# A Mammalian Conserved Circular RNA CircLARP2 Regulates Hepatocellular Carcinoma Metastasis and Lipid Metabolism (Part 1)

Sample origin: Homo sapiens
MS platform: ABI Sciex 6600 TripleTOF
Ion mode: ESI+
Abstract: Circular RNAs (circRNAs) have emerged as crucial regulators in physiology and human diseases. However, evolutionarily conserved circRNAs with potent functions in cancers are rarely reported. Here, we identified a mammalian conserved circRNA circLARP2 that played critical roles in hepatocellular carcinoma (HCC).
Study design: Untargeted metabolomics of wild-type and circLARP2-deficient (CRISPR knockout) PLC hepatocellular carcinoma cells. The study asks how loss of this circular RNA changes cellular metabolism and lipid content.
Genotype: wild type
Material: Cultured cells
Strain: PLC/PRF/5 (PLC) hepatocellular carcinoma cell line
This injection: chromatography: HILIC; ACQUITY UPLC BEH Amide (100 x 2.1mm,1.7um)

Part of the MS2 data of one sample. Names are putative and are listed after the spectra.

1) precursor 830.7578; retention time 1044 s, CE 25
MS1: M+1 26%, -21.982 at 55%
'81.070','9' <C6H9+>
'83.086','5' <C6H11+>
'85.102','4' <C6H13+>
'95.086','10' <C7H11+>
'97.101','5' <C7H13+>
'109.101','6' <C8H13+>
'121.101','6' <C9H13+>
'123.117','5' <C9H15+>
'135.117','6' <C10H15+>
'184.073','10'
'237.222','5' <C16H29O+>
'240.268','8' <C16H34N+>
'547.470','23'
'549.488','8' <C35H65O4+>
'573.486','100' <C37H65O4+>
'575.501','8'
2) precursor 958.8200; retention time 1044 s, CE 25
'81.070','9' <C6H9+>
'85.101','9' <C6H13+>
'88.112','73' <C5H14N+>
'91.054','7' <C7H7+>
'93.070','6' <C7H9+>
'95.086','14' <C7H11+>
'97.102','8' <C7H13+>
'102.128','100' <C6H16N+>
'107.086','6' <C8H11+>
'109.101','8' <C8H13+>
'119.085','7' <C9H11+>
'121.101','8' <C9H13+>
'604.537','7'
'613.552','9'
'625.514','7'
'626.517','11'
'654.550','13'
'673.510','7'
'675.531','30'
'676.534','34'
'701.548','20'
'702.553','5'
3) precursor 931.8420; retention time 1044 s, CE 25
'81.070','10' <C6H9+>
'83.086','6' <C6H11+>
'95.086','12' <C7H11+>
'97.101','6' <C7H13+>
'109.101','7' <C8H13+>
'121.101','8' <C9H13+>
'265.252','7' <C18H33O+>
'577.518','11' <C37H69O4+>
'599.500','16' <C34H67N2O6+>
'603.533','18' <C39H71O4+>
'623.505','8'
'625.516','34' <C36H69N2O6+>
'627.533','36' <C36H71N2O6+>
'649.515','100' <C38H69N2O6+>
'651.528','8'
'653.549','10' <C38H73N2O6+>
'675.530','24'
'677.549','6' <C40H73N2O6+>

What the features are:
1 (830.7578): Likely formula C53H96O5 ([M+NH4]+, ion C53H100NO5+). Likely class: Glycerolipids.
2 (958.8200): Composition C63H108NO5+; not identified further. This ion alone may not settle the call.
3 (931.8420): Composition C58H111N2O6+; not identified further. This ion alone may not settle the call.
